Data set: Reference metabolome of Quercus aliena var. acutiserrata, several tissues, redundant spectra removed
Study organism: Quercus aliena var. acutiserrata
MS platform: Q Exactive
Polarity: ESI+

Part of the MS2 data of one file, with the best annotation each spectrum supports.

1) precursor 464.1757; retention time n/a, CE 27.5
major (above 33% of base peak):
69.0342 [C4H5O+] 73.0291 [C3H5O2+] 85.0289 [C4H5O2+] 97.0288 [C5H5O2+] 121.0285 [C7H5O2+] 133.0495 [C5H9O4+] 145.0494 [C6H9O4+] 153.0545 [C8H9O3+]
moderate (8-33%):
55.0187 [C3H3O+] 57.0343 [C3H5O+] 61.0292 [C2H5O2+] 81.0341 [C5H5O+] 87.0446 [C4H7O2+] 115.0392 [C5H7O3+] 127.0390 [C6H7O3+] 163.0601 [C6H11O5+] 241.0715 [C11H13O6+] 303.0493
minor (below 8%):
71.0133 [C3H3O2+] 109.0285 [C6H5O2+] 303.1335 464.1735 [C19H30NO12+ precursor]
ID: Neutral formula C19H26O12 ([M+NH4]+); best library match Gaultherin, SMILES OC1C(COC2OCC(O)C(O)C2O)OC(Oc2ccccc2C(=O)OC)C(O)C1O. No standard was run, so an isomer is possible. Compound class: Organic oxygen compounds / Organooxygen compounds.

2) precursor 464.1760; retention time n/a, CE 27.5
major (above 33% of base peak):
121.0285 [C7H5O2+] 153.0181
moderate (8-33%):
81.0341 [C5H5O+] 139.0389 [C7H7O3+] 265.0705 283.0809 [C13H15O7+ (C6H15NO5 lost)]
minor (below 8%):
69.0342 [C4H5O+] 85.0289 [C4H5O2+] 95.0496 [C6H7O+] 97.0287 [C5H5O2+] 109.0286 [C6H5O2+] 127.0390 [C6H7O3+] 171.0289 297.0594 315.0707
ID: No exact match. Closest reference: Fructofuranosyl 6-O-(4-hydroxybenzoyl)-alpha-D-glucopyranoside, O=C(OCC1OC(OC2(CO)OC(CO)C(O)C2O)C(O)C(O)C1O)c1ccc(O)cc1 ([M+NH4]+ 480.1712), shifted by -15.9949 (-O). Formula C19H26O12, [M+NH4]+. Probably one oxygen fewer (a deoxy form); the site is not known. Treat the relationship as a lead only.

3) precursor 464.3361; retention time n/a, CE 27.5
major (above 33% of base peak):
67.0549 [C5H7+] 81.0704 [C6H9+] 119.0856 [C9H11+] 133.1011 [C10H13+] 189.1635 [C14H21+] 429.2996 [C27H41O4+ (H2O + NH3 lost)] 447.3103 [C27H43O5+ (NH3 lost)]
moderate (8-33%):
55.0550 [C4H7+] 79.0548 [C6H7+] 91.0546 [C7H7+] 93.0703 [C7H9+] 95.0859 [C7H11+] 105.0701 [C8H9+] 107.0858 [C8H11+] 121.1012 [C9H13+] 135.1169 [C10H15+] 145.1010 [C11H13+] 161.0958 [C11H13O+] 163.1113 [C11H15O+] 189.0908 [C12H13O2+] 207.1012 [C12H15O3+] 446.2986
ID: Tentative composition C27H46NO5+. Estimated probability 0.86.

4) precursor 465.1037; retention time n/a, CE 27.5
major (above 33% of base peak):
303.0495 [C15H11O7+ (C6H10O5 lost)]
moderate (8-33%):
69.0342 [C4H5O+] 85.0290 [C4H5O2+] 153.1273
minor (below 8%):
57.0343 [C3H5O+] 73.0291 [C3H5O2+] 81.0341 [C5H5O+] 95.0860 97.0287 [C5H5O2+] 109.0288 [C6H5O2+] 113.0963 127.0390 [C6H7O3+] 133.0495 137.0233 [C7H5O3+] 151.0388 153.0180 [C7H5O4+] 161.0595 171.1378 189.0909 207.1014 229.0494 [C13H9O4+] 304.0527
ID: C21H20O12, [M+H]+: Hyperoside or an isomer (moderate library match). O=c1c(OC2OC(CO)C(O)C(O)C2O)c(-c2ccc(O)c(O)c2)oc2cc(O)cc(O)c12 Ambiguous: Isoquercitroside (O=c1c(OC2OC(C(O)CO)C(O)C2O)c(-c2ccc(O)c(O)c2)oc2cc(O)cc(O)c12) fits too. Compound class: Flavonoids.

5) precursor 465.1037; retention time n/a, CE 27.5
major (above 33% of base peak):
303.0495 [C15H11O7+ (C6H10O5 lost)]
moderate (8-33%):
69.0342 [C4H5O+] 85.0290 [C4H5O2+] 153.1273
minor (below 8%):
57.0343 [C3H5O+] 73.0291 [C3H5O2+] 81.0341 [C5H5O+] 95.0860 97.0287 [C5H5O2+] 109.0288 [C6H5O2+] 113.0963 127.0390 [C6H7O3+] 133.0495 137.0233 [C7H5O3+] 151.0388 153.0180 [C7H5O4+] 161.0595 171.1378 189.0909 207.1014 229.0494 [C13H9O4+] 304.0527
ID: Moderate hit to Hyperoside, O=c1c(OC2OC(CO)C(O)C(O)C2O)c(-c2ccc(O)c(O)c2)oc2cc(O)cc(O)c12; C21H20O12 as [M+H]+. The formula is firmer than the structure. The isomer Isoquercitroside (O=c1c(OC2OC(C(O)CO)C(O)C2O)c(-c2ccc(O)c(O)c2)oc2cc(O)cc(O)c12) fits about as well. Belongs to Phenylpropanoids and polyketides / Flavonoids.

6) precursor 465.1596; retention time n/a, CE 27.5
major (above 33% of base peak):
153.0181 [C7H5O4+]
moderate (8-33%):
79.0548 [C6H7+] 127.0390 [C6H7O3+] 151.0964 [C6H15O4+] 171.0286 [C7H7O5+] 315.0704 [C13H15O9+ (C6H14O4 lost)]
minor (below 8%):
69.0342 69.0705 81.0340 [C5H5O+] 85.0289 [C4H5O2+] 97.0287 [C5H5O2+] 97.0652 [C6H9O+] 109.0287 [C6H5O2+] 115.0754 125.0233 133.0858 [C6H13O3+] 143.0337 [C6H7O4+] 297.0601 465.1614 [C19H29O13+ precursor]
ID: Level 4: C19H28O13 | [M+H]+.

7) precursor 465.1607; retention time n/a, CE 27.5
major (above 33% of base peak):
243.0873 244.0950 378.1527 [C17H22N4O6+•] 379.1601
moderate (8-33%):
216.0765 [C11H10N3O2+] 447.1499 [C20H23N4O8+ (H2O lost)]
minor (below 8%):
69.0342 85.0288 [C4H5O2+] 97.0287 172.0866 [C10H10N3+] 187.0739 199.0739 257.1031 267.1124 [C16H15N2O2+ (C4H10N2O7 lost)] 285.1229 [C16H17N2O3+ (C4H8N2O6 lost)] 303.0497 [C15H11O7+ (C5H14N4O2 lost)] 303.1334 [C16H19N2O4+ (C4H6N2O5 lost)] 429.1653
ID: C20H25N4O9+; most likely C20H24N4O9 as [M+H]+. No structure assigned. Likely class: Pteridines and derivatives. Estimated probability 0.94.

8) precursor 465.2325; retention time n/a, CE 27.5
major (above 33% of base peak):
81.0704 [C6H9+] 147.1166 [C11H15+] 267.1586 [C15H23O4+ (C6H14O7 lost)] 285.1691 [C15H25O5+ (C6H12O6 lost)]
moderate (8-33%):
67.0549 [C5H7+] 69.0706 [C5H9+] 79.0548 [C6H7+] 91.0546 [C7H7+] 93.0703 [C7H9+] 95.0859 [C7H11+] 105.0702 [C8H9+] 107.0859 [C8H11+] 119.0857 [C9H11+] 121.1012 [C9H13+] 123.1169 [C9H15+] 137.1322 [C10H17+] 165.1272 [C11H17O+] 229.1430 [C12H21O4+]
minor (below 8%):
55.0550 [C4H7+] 57.0343 [C3H5O+] 83.0860 [C6H11+] 85.0288 [C4H5O2+]
ID: C21H37O11+; most likely C21H36O11 as [M+H]+. No structure assigned. Estimated probability 0.90.

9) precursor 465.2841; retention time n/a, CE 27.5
major (above 33% of base peak):
67.0549 [C5H7+] 79.0548 [C6H7+] 81.0341 [C5H5O+] 81.0705 [C6H9+] 91.0547 [C7H7+] 93.0703 [C7H9+] 95.0496 [C6H7O+] 107.0857 [C8H11+] 135.1167 [C10H15+] 193.1222 [C12H17O2+] 211.1325 [C12H19O3+] 465.2834 [C26H41O7+ precursor]
moderate (8-33%):
55.0550 [C4H7+] 57.0343 [C3H5O+] 69.0706 [C5H9+] 83.0497 [C5H7O+] 83.0860 [C6H11+] 85.0290 [C4H5O2+] 95.0859 [C7H11+] 105.0702 [C8H9+] 119.0856 [C9H11+] 447.2710
ID: Ion formula C26H41O7+; adduct and structure open. Estimated probability 0.96.

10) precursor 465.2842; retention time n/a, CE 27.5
major (above 33% of base peak):
55.0551 [C4H7+] 67.0550 [C5H7+] 69.0706 [C5H9+] 79.0548 [C6H7+] 81.0341 [C5H5O+] 81.0705 [C6H9+] 91.0547 [C7H7+] 93.0703 [C7H9+] 95.0496 [C6H7O+] 95.0860 [C7H11+] 105.0701 [C8H9+] 107.0858 [C8H11+] 109.1015 [C8H13+] 119.0857 [C9H11+] 135.1167 [C10H15+] 193.1222 [C12H17O2+] 211.1324 [C12H19O3+] 465.2843 [C26H41O7+ precursor]
moderate (8-33%):
83.0861 [C6H11+] 85.0289 [C4H5O2+] 121.1012 [C9H13+] 133.1012 [C10H13+]
ID: Ion formula C26H41O7+; adduct and structure open. Estimated probability 0.96.

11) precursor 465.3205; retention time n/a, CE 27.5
major (above 33% of base peak):
67.0549 [C5H7+] 81.0704 [C6H9+] 93.0703 [C7H9+] 95.0495 [C6H7O+] 95.0859 [C7H11+] 105.0701 [C8H9+] 107.0858 [C8H11+] 119.0856 [C9H11+] 121.1013 [C9H13+] 133.1011 [C10H13+] 135.1166 [C10H15+] 175.1478 [C13H19+] 195.1374 [C12H19O2+] 383.2942 [C26H39O2+ (CH6O4 lost)]
moderate (8-33%):
79.0548 [C6H7+] 91.0547 [C7H7+] 109.1013 [C8H13+] 145.1010 [C11H13+] 147.1165 [C11H15+] 159.1165 [C12H15+] 173.1323 [C13H17+] 429.3004 [C27H41O4+ (2 H2O lost)]
ID: Ion formula C27H45O6+; adduct and structure open. Likely class: Steroids and steroid derivatives. Estimated probability 1.00.

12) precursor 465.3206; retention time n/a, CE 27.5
major (above 33% of base peak):
67.0550 [C5H7+] 79.0548 [C6H7+] 81.0705 [C6H9+] 91.0546 [C7H7+] 93.0703 [C7H9+] 95.0859 [C7H11+] 105.0701 [C8H9+] 107.0857 [C8H11+] 109.1013 [C8H13+] 111.0807 [C7H11O+] 119.0856 [C9H11+] 121.1013 [C9H13+] 133.1012 [C10H13+] 135.1169 [C10H15+] 147.1170 [C11H15+] 159.1165 [C12H15+] 173.1325 [C13H17+] 175.1480 [C13H19+] 201.1636 [C15H21+] 273.2214 [C19H29O+ (C8H16O5 lost)] 411.2892 [C27H39O3+ (3 H2O lost)] 429.3004 [C27H41O4+ (2 H2O lost)]
ID: Ion formula C27H45O6+; adduct and structure open. Likely class: Steroids and steroid derivatives. Estimated probability 1.00.

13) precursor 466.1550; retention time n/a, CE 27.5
major (above 33% of base peak):
153.0181 [C7H5O4+]
moderate (8-33%):
127.0389 [C6H7O3+] 137.0596 [C8H9O2+] 171.0286 [C7H7O5+] 297.0601 315.0703 [C13H15O9+ (C5H13NO4 lost)]
minor (below 8%):
69.0342 [C4H5O+] 81.0341 [C5H5O+] 85.0290 [C4H5O2+] 97.0288 [C5H5O2+] 107.0495 [C7H7O+] 109.0287 [C6H5O2+] 143.0338 [C6H7O4+]
ID: Ion formula C18H28NO13+; adduct and structure open. Estimated probability 0.99.

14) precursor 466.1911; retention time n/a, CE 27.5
major (above 33% of base peak):
107.0494 [C7H7O+] 137.0594 [C8H9O2+] 140.0705 153.0181 [C7H5O4+] 168.0654 [C8H10NO3+]
moderate (8-33%):
69.0342 [C4H5O+] 69.0705 [C5H9+] 81.0341 [C5H5O+] 85.0288 [C4H5O2+] 97.0287 [C5H5O2+] 109.0286 [C6H5O2+] 127.0390 [C6H7O3+] 143.0339 [C6H7O4+] 145.0492 [C6H9O4+] 154.0864 [C8H12NO2+] 186.0757 [C8H12NO4+] 223.0753 [C15H11O2+] 268.0944 [C13H16O6+•] 304.1383 312.1076
minor (below 8%):
112.0758 155.0701 [C8H11O3+]
ID: Ion formula C19H32NO12+; adduct and structure open. Estimated probability 0.97.

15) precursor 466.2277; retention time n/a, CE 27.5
major (above 33% of base peak):
107.0494 [C7H7O+] 153.0181 [C7H5O4+] 163.0751 [C10H11O2+] 167.0702 [C9H11O3+] 213.1119 [C11H17O4+] 287.1483 [C14H23O6+ (C6H13NO5 lost)]
moderate (8-33%):
135.0803 [C9H11O+] 195.1013 [C11H15O3+]
minor (below 8%):
69.0342 [C4H5O+] 79.0548 [C6H7+] 85.0288 [C4H5O2+] 95.0493 [C6H7O+] 97.0286 [C5H5O2+] 103.0545 [C8H7+] 105.0701 [C8H9+] 127.0391 [C6H7O3+] 137.0962 [C9H13O+] 162.0546 [C9H8NO2+] 181.0494 [C9H9O4+] 211.0964 [C11H15O4+] 244.0937 448.1798
ID: C20H36NO11+; most likely C20H32O11 as [M+NH4]+. No structure assigned. Estimated probability 0.98.

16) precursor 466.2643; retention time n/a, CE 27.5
major (above 33% of base peak):
269.1744 [C15H25O4+ (C6H15NO6 lost)]
moderate (8-33%):
67.0549 [C5H7+] 81.0704 [C6H9+] 93.0703 [C7H9+] 149.1324 [C11H17+]
minor (below 8%):
57.0343 69.0705 [C5H9+] 79.0548 [C6H7+] 83.0861 [C6H11+] 85.0289 91.0547 [C7H7+] 95.0859 [C7H11+] 97.0651 107.0857 [C8H11+] 111.0807 121.1012 [C9H13+] 133.1012 135.1165 153.0181 159.1167 [C12H15+] 177.1271 195.1377 [C12H19O2+]
ID: C21H40NO10+; most likely C21H36O10 as [M+NH4]+. No structure assigned. Estimated probability 0.95.

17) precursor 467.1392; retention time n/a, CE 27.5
major (above 33% of base peak):
153.0181 [C7H5O4+]
moderate (8-33%):
315.0705 [C13H15O9+ (C5H12O5 lost)]
minor (below 8%):
69.0342 [C4H5O+] 79.0185 81.0340 85.0289 [C4H5O2+] 97.0288 125.0235 [C6H5O3+] 127.0391 [C6H7O3+] 143.0338 [C6H7O4+] 171.0287 [C7H7O5+] 275.0969 293.1079
ID: C18H27O14+; most likely C18H26O14 as [M+H]+. No structure assigned. Estimated probability 0.97.
Structure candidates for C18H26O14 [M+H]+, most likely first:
- O=C(OCC1OC(OC(CO)C(O)(CO)CO)C(O)C(O)C1O)c1cc(O)c(O)c(O)c1: 13%
- O=C(OCC1OC(OCC(O)C(O)C(O)CO)C(O)C(O)C1O)c1cc(O)c(O)c(O)c1 (in silico): 9%
- O=C(OCC1OC(OC(CO)C(O)C(O)CO)C(O)C(O)C1O)c1cc(O)c(O)c(O)c1 (in silico): 3%
- something else: 75%

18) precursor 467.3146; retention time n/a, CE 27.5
major (above 33% of base peak):
81.0705 [C6H9+] 93.0703 [C7H9+] 95.0859 [C7H11+] 105.0701 [C8H9+] 107.0858 [C8H11+] 109.1013 [C8H13+] 119.0856 [C9H11+] 121.1013 [C9H13+] 131.0855 [C10H11+] 133.1011 [C10H13+] 145.1010 [C11H13+] 147.1166 [C11H15+] 159.1167 [C12H15+] 173.1325 [C13H17+] 175.1480 [C13H19+] 187.1479 [C14H19+] 201.1636 [C15H21+] 421.3094 [C29H41O2+ (CH2O2 lost)] 467.3159 [C30H43O4+ precursor]
moderate (8-33%):
67.0550 [C5H7+] 157.1010 [C12H13+] 199.1480 [C15H19+]
ID: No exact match. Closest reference: enoxolone, CC1(C(=O)O)CCC2(C)CCC3(C)C(=CC(=O)C4C5(C)CCC(O)C(C)(C)C5CCC43C)C2C1 ([M+H-H2O]+ 453.3363), shifted by +13.9793 (+O -H2). That gives C30H43O4+. Likely change: CH2 oxidized to a carbonyl. The formula is firmer than the structure.

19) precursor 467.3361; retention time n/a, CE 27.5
major (above 33% of base peak):
69.0706 [C5H9+] 125.0234 [C6H5O3+] 185.0442 [C8H9O5+] 449.3257 [C27H45O5+ (H2O lost)]
moderate (8-33%):
55.0550 [C4H7+] 57.0706 [C4H9+] 67.0549 [C5H7+] 71.0862 [C5H11+] 81.0704 [C6H9+] 83.0861 [C6H11+] 95.0859 [C7H11+] 97.1016 [C7H13+] 98.9846 109.1015 [C8H13+] 139.0389 [C7H7O3+] 149.0234 [C8H5O3+] 155.0102 167.0336 [C8H7O4+] 241.1069 [C12H17O5+] 311.1854 [C17H27O5+ (C10H20O lost)] 313.2735 [C19H37O3+ (C8H10O3 lost)] 467.3302
ID: Ion formula C27H47O6+; adduct and structure open. Estimated probability 0.94.

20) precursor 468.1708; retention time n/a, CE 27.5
major (above 33% of base peak):
153.0181 [C7H5O4+]
moderate (8-33%):
127.0390 [C6H7O3+] 171.0287 [C7H7O5+] 297.0602 315.0706
minor (below 8%):
69.0342 81.0341 [C5H5O+] 85.0290 97.0289 [C5H5O2+] 109.0287 [C6H5O2+] 125.0235 143.0338 [C6H7O4+] 154.0214
ID: C18H30NO13+; most likely C18H26O13 as [M+NH4]+. No structure assigned. Estimated probability 1.00.

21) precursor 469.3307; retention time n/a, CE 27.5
major (above 33% of base peak):
81.0705 [C6H9+] 93.0703 [C7H9+] 95.0859 [C7H11+] 105.0702 [C8H9+] 107.0858 [C8H11+] 109.1014 [C8H13+] 119.0857 [C9H11+] 121.1013 [C9H13+] 131.0856 [C10H11+] 133.1012 [C10H13+] 145.1011 [C11H13+] 147.1164 [C11H15+] 159.1167 [C12H15+] 173.1323 [C13H17+] 175.1481 [C13H19+] 185.1324 [C14H17+] 187.1481 [C14H19+] 199.1480 [C15H19+] 201.1636 [C15H21+] 405.3147 [C29H41O+ (CH2O2 + H2O lost)] 423.3257 [C29H43O2+ (CH2O2 lost)] 469.3318 [C30H45O4+ precursor]
ID: Ion formula C30H45O4+; adduct and structure open. Likely class: Prenol lipids. Estimated probability 1.00.

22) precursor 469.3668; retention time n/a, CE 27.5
major (above 33% of base peak):
81.0704 [C6H9+] 95.0859 [C7H11+] 189.1634 [C14H21+] 229.1583 [C16H21O+] 451.3567 [C31H47O2+ (H2O lost)] 469.3681 [C31H49O3+ precursor]
moderate (8-33%):
79.0549 [C6H7+] 91.0544 [C7H7+] 93.0704 [C7H9+] 107.0858 [C8H11+] 109.0650 [C7H9O+] 109.1015 [C8H13+] 119.0856 [C9H11+] 121.0649 [C8H9O+] 121.1012 [C9H13+] 133.1012 [C10H13+] 139.0754 [C8H11O2+] 145.1009 [C11H13+] 159.1168 [C12H15+] 173.0961 [C12H13O+] 211.1479 [C16H19+] 247.1692 [C16H23O2+]
ID: Ion formula C31H49O3+; adduct and structure open. Likely class: Prenol lipids. Estimated probability 1.00.

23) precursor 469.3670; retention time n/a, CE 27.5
major (above 33% of base peak):
81.0704 [C6H9+] 95.0860 [C7H11+] 119.0856 [C9H11+] 189.1634 [C14H21+] 229.1584 [C16H21O+] 451.3571 [C31H47O2+ (H2O lost)] 469.3690 [C31H49O3+ precursor]
moderate (8-33%):
93.0703 [C7H9+] 105.0702 [C8H9+] 107.0857 [C8H11+] 109.0651 [C7H9O+] 109.1014 [C8H13+] 121.1012 [C9H13+] 133.1010 [C10H13+] 145.1010 [C11H13+] 159.0804 [C11H11O+] 159.1164 [C12H15+] 173.0960 [C12H13O+] 187.1478 [C14H19+] 201.1635 [C15H21+] 211.1476 [C16H19+] 247.1691 [C16H23O2+]
ID: Ion formula C31H49O3+; adduct and structure open. Likely class: Prenol lipids. Estimated probability 1.00.

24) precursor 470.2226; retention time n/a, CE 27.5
major (above 33% of base peak):
90.0554 [C3H8NO2+] 109.0286 [C6H5O2+] 137.0596 [C8H9O2+] 139.0388 [C7H7O3+] 184.0966 [C9H14NO3+] 202.1072 [C9H16NO4+] 328.1385 364.1593 [C15H26NO9+ (C4H10O3 lost)]
moderate (8-33%):
72.0451 [C3H6NO+] 81.0340 [C5H5O+] 85.0289 [C4H5O2+] 85.0653 [C5H9O+] 116.0344 [C4H6NO3+] 123.0441 [C7H7O2+] 124.0757 [C7H10NO+] 127.0389 [C6H7O3+] 138.0549 [C7H8NO2+] 142.0861 [C7H12NO2+] 220.1177 [C9H18NO5+] 262.1283 [C11H20NO6+] 291.0860 346.1488
ID: Ion formula C19H36NO12+; adduct and structure open. Estimated probability 0.92.

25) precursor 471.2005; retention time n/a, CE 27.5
major (above 33% of base peak):
137.0596 [C8H9O2+] 151.0751 [C9H11O2+]
moderate (8-33%):
69.0342 [C4H5O+] 111.0443 [C6H7O2+] 147.0439 [C9H7O2+] 163.0752 [C10H11O2+] 175.0752 [C11H11O2+] 183.0804 [C13H11O+] 219.1012 [C13H15O3+]
minor (below 8%):
91.0546 [C7H7+] 119.0492 [C8H7O+] 122.0361 131.0491 [C9H7O+] 179.0700 [C10H11O3+] 187.0751 [C12H11O2+] 189.0906 [C12H13O2+] 201.0908 [C13H13O2+] 299.1280 [C18H19O4+ (C8H12O4 lost)] 311.1287 [C19H19O4+ (C7H12O4 lost)] 329.1389 [C19H21O5+ (C7H10O3 lost)] 355.1526 471.1983 [C26H31O8+ precursor]
ID: Ion formula C26H31O8+; adduct and structure open. Estimated probability 0.97.
